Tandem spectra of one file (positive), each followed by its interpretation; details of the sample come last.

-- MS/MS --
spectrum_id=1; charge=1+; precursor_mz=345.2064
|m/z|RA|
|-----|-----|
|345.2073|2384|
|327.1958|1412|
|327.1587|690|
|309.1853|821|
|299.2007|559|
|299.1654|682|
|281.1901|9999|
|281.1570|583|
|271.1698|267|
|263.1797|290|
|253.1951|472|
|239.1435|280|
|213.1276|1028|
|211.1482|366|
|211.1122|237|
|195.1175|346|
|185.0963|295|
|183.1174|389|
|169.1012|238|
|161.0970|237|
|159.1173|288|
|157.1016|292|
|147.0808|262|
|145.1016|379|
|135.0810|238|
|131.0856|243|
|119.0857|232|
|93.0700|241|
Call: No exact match. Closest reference: 11a-Hydroxy-4,4,9-trimethyl-9-vinyl-1,2,3,4,9,10,11,11a-octahydrodibenzo[c,e]oxepine-5,7-dione, C=CC1(C)C=C2C(=O)OC(=O)C3=C(CCCC3(C)C)C2(O)CC1 ([M+H]+ 317.1747), shifted by +28.0313 (+C2H4). That gives C21H28O4 ([M+H]+). Treat the relationship as a lead only. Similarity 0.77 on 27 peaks. Observed at 6.8 min.
Peak formulas, by exact mass: 93.0700: C7H9+; 119.0857: C9H11+; 131.0856: C10H11+; 145.1016: C11H13+; 147.0808: C10H11O+; 157.1016: C12H13+; 159.1173: C12H15+; 169.1012: C13H13+; 183.1174: C14H15+; 185.0963: C13H13O+; 195.1175: C15H15+; 211.1122: C15H15O+; 211.1482: C16H19+; 213.1276: C15H17O+; 239.1435: C17H19O+; 253.1951: C19H25+ (C2H4O4 lost); 263.1797: C20H23+ (CH6O4 lost); 271.1698: C18H23O2+ (C3H6O2 lost); 281.1901: C20H25O+ (CH2O2 + H2O lost); 299.1654: C19H23O3+ (C2H6O lost); 299.2007: C20H27O2+ (CH2O2 lost); 309.1853: C21H25O2+ (2 H2O lost); 327.1958: C21H27O3+ (H2O lost); 345.2073: C21H29O4+ precursor

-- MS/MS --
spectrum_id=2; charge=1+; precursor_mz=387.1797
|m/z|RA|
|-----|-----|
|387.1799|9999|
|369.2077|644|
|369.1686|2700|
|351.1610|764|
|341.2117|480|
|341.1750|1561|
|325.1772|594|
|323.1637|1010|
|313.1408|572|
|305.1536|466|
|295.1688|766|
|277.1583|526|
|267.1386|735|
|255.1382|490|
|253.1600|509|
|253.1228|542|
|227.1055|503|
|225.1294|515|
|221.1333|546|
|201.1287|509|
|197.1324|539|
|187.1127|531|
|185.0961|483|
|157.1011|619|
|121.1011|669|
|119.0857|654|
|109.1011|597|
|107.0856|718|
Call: Ion formula C22H27O6+; adduct and structure open. (p = 0.91). Observed at 6.9 min.
Peak formulas, by exact mass: 107.0856: C8H11+; 109.1011: C8H13+; 119.0857: C9H11+; 121.1011: C9H13+; 157.1011: C12H13+; 185.0961: C13H13O+; 187.1127: C13H15O+; 197.1324: C15H17+; 221.1333: C17H17+; 253.1228: C17H17O2+; 253.1600: C18H21O+; 255.1382: C17H19O2+; 267.1386: C18H19O2+; 277.1583: C20H21O+; 295.1688: C20H23O2+ (C2H4O4 lost); 305.1536: C21H21O2+ (CH6O4 lost); 323.1637: C21H23O3+ (CH2O2 + H2O lost); 341.1750: C21H25O4+ (CH2O2 lost); 369.1686: C22H25O5+ (H2O lost); 387.1799: C22H27O6+ precursor

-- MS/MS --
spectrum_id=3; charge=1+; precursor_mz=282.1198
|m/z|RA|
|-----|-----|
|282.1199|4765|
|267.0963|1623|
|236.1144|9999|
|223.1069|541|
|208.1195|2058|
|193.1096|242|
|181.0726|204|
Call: Likely formula C11H15N5O4 ([M+H]+, ion C11H16N5O4+). (p = 0.96). Observed at 7.0 min.
Peak formulas, by exact mass: 208.1195: C9H14N5O+ (C2H2O3 lost); 236.1144: C10H14N5O2+ (CH2O2 lost); 267.0963: C10H13N5O4+•; 282.1199: C11H16N5O4+ precursor

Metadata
Source given for the study: environmental samples
MS platform: Q Exactive
Run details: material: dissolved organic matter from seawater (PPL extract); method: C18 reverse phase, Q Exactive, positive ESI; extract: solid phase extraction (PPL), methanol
Project: Lab ETNP 2017 and 2018
Accession: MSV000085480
